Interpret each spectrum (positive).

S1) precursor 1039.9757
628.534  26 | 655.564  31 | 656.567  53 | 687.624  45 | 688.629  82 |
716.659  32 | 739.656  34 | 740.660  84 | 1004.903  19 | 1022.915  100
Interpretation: Not annotated. It comes off at 11.4 min.

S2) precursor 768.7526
369.352  100 "C27H45+" | 383.367  18 "C28H47+" | 627.534  39 | 768.755  26 "C52H98NO2+ (precursor)"
Interpretation: [M+NH4]+ of C52H94O2: CCCCCCCCCCCCCCCCCCCCCCCCC(=O)OC1CCC2(C)C(=CCC3C2CCC2(C)C(C(C)CCCC(C)C)CCC32)C1, or an isomer much like it. Class: Steroids and steroid derivatives. Estimated probability 0.94. It comes off at 12.8 min.
Chance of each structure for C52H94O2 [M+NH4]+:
  CCCCCCCCCCCCCCCCCCCCCCCCC(=O)OC1CCC2(C)C(=CCC3C2CCC2(C)C(C(C)CCCC(C)C)CCC32)C1 0.20
  other 0.80

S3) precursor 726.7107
369.351  100 "C27H45+" | 649.737  12 | 726.709  18 "C49H92NO2+ (precursor)"
Interpretation: CE 22:0, C49H88O2, [M+NH4]+; cholesteryl ester by its class-specific fragments. It comes off at 12.1 min.

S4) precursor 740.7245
369.352  100 "C27H45+" | 383.365  5 | 599.497  8 | 740.725  26 "C50H94NO2+ (precursor)"
Interpretation: [M+NH4]+ of CE 23:0, C50H90O2 (rule-based lipid annotation). It comes off at 12.3 min.

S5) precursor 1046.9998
605.550  8 "C39H73O4+" | 633.581  16 "C41H77O4+" | 661.612  11 "C43H81O4+" | 689.643  6 "C45H85O4+" | 717.676  12 "C47H89O4+" |
719.687  4 | 745.706  10 "C49H93O4+" | 747.721  20 "C49H95O4+" | 773.737  5 "C51H97O4+" | 1047.003  100 "C67H132NO6+ (precursor)"
Interpretation: Best ion formula, uncertain: C67H132NO6+. It comes off at 12.7 min.

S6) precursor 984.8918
601.517  29 "C39H69O4+" | 603.532  24 "C39H71O4+" | 605.547  21 | 633.578  22 "C41H77O4+" | 659.594  24 "C43H79O4+" |
683.594  24 "C45H79O4+" | 685.608  64 | 687.625  41 "C45H83O4+" | 967.863  37 | 984.885  100
Interpretation: Precursor ion composition C63H118NO6+; no structure assigned. It comes off at 11.2 min.

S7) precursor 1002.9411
589.517  20 "C38H69O4+" | 591.533  8 "C38H71O4+" | 603.530  53 | 617.548  15 "C40H73O4+" | 689.642  16 "C45H85O4+" |
701.639  8 | 703.653  83 "C45H85NO4+•" | 717.671  21 | 729.672  7 "C48H89O4+" | 1002.931  100
Interpretation: Ion formula C64H124NO6+; adduct and structure open. Class: Glycerolipids. Estimated probability 0.99. It comes off at 11.8 min.

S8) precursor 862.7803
100.113  9 | 549.484  1 | 563.501  31 "C36H67O4+" | 575.502  7 "C37H67O4+" | 577.518  11 "C37H69O4+" |
589.517  9 "C38H69O4+" | 591.532  9 "C38H71O4+" | 603.532  6 "C39H71O4+" | 862.784  100 "C54H104NO6+ (precursor)"
Interpretation: Ion formula C54H104NO6+; adduct and structure open. Class: Glycerolipids. Estimated probability 1.00. It comes off at 12.4 min.

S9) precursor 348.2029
69.035  6 "C4H5O+" | 113.060  100 "C6H9O2+" | 276.897  11 | 294.902  6 | 313.276  8 |
331.003  6 | 331.177  12 "C16H27O7+ loss of NH3" | 331.239  6 | 331.286  5 | 348.202  65 "C16H30NO7+ (precursor)"
Interpretation: C16H30NO7+; most likely C16H26O7 as [M+NH4]+. No structure assigned. Estimated probability 0.91. It comes off at 19.8 min.
Chance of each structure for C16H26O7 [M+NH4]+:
  Tetraethylene glycol dimethacrylate, C=C(C)C(=O)OCCOCCOCCOCCOC(=O)C(=C)C 0.61
  other 0.39

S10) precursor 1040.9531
289.253  2 "C20H33O+" | 453.430  2 "C29H57O3+" | 627.534  10 "C41H71O4+" | 655.564  2 "C43H75O4+" | 689.640  4 |
717.675  34 "C47H89O4+" | 719.690  2 "C47H91O4+" | 741.674  9 "C49H89O4+" | 1023.929  6 "C67H123O6+ loss of NH3" | 1040.953  100 "C67H126NO6+ (precursor)"
Interpretation: C67H126NO6+; most likely C67H122O6 as [M+NH4]+. No structure assigned. Class: Glycerolipids. Estimated probability 0.98. It comes off at 11.9 min.

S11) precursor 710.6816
369.352  100 "C27H45+" | 383.368  16 "C28H47+" | 710.676  28 "C48H88NO2+ (precursor)"
Interpretation: [M+NH4]+ of CE 21:1, C48H84O2 (rule-based lipid annotation). It comes off at 11.5 min.

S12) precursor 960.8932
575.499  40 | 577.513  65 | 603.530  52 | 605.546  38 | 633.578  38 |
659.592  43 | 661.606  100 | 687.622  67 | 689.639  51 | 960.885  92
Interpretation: Formula only (level 4): ion C61H118NO6+; adduct uncertain. It comes off at 11.3 min.

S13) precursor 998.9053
601.517  7 "C39H69O4+" | 603.532  3 "C39H71O4+" | 615.533  7 "C40H71O4+" | 673.610  6 "C44H81O4+" | 687.627  6 "C45H83O4+" |
699.627  20 "C46H83O4+" | 701.641  10 "C46H85O4+" | 713.641  4 "C47H85O4+" | 981.881  9 "C64H117O6+ loss of NH3" | 998.906  100 "C64H120NO6+ (precursor)"
Interpretation: [M+NH4]+ of TG 61:4, C64H116O6 (rule-based lipid annotation). It comes off at 11.3 min.

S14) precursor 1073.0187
659.596  9 "C43H79O4+" | 661.611  7 "C43H81O4+" | 687.628  17 "C45H83O4+" | 689.643  18 "C45H85O4+" | 715.656  3 "C47H87O4+" |
717.675  8 "C47H89O4+" | 745.705  4 "C49H93O4+" | 773.736  20 "C51H97O4+" | 801.765  3 | 1073.017  100 "C69H134NO6+ (precursor)"
Interpretation: Best ion formula, uncertain: C69H134NO6+. It comes off at 12.6 min.

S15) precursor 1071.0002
631.565  4 "C41H75O4+" | 659.595  14 "C43H79O4+" | 685.611  3 "C45H81O4+" | 687.626  16 "C45H83O4+" | 689.642  4 "C45H85O4+" |
715.658  10 "C47H87O4+" | 743.689  6 "C49H91O4+" | 771.721  21 "C51H95O4+" | 1053.973  4 | 1070.999  100 "C69H132NO6+ (precursor)"
Interpretation: Best ion formula, uncertain: C69H132NO6+. It comes off at 12.2 min.

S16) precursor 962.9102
549.485  39 | 577.514  88 | 605.547  25 | 633.579  11 "C41H77O4+" | 661.608  44 |
663.622  100 | 689.636  93 "C44H83NO4+•" | 691.654  40 | 717.670  21 | 962.900  94
Interpretation: Level 4: C61H120NO6+. It comes off at 11.6 min.

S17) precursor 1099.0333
685.607  2 | 687.625  18 "C45H83O4+" | 689.642  4 "C45H85O4+" | 713.643  4 "C47H85O4+" | 715.657  15 "C47H87O4+" |
717.674  3 "C47H89O4+" | 799.751  16 "C53H99O4+" | 827.782  2 "C55H103O4+" | 1082.005  3 "C71H133O6+ loss of NH3" | 1099.032  100 "C71H136NO6+ (precursor)"
Interpretation: C71H136NO6+; most likely C71H132O6 as [M+NH4]+. No structure assigned. Class: Glycerolipids. Estimated probability 0.99. It comes off at 12.6 min.

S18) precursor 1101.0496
603.531  1 | 687.628  11 "C45H83O4+" | 689.643  9 "C45H85O4+" | 715.656  7 | 717.672  8 "C47H89O4+" |
801.767  14 "C53H101O4+" | 803.782  1 "C53H103O4+" | 829.798  4 "C55H105O4+" | 906.756  2 | 1101.048  100 "C71H138NO6+ (precursor)"
Interpretation: Best ion formula, uncertain: C71H138NO6+. It comes off at 13.2 min.

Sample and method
Species: Homo sapiens
Method: positive mode QTOF
Material: cultured liver cells
Strain: HepG2
Project: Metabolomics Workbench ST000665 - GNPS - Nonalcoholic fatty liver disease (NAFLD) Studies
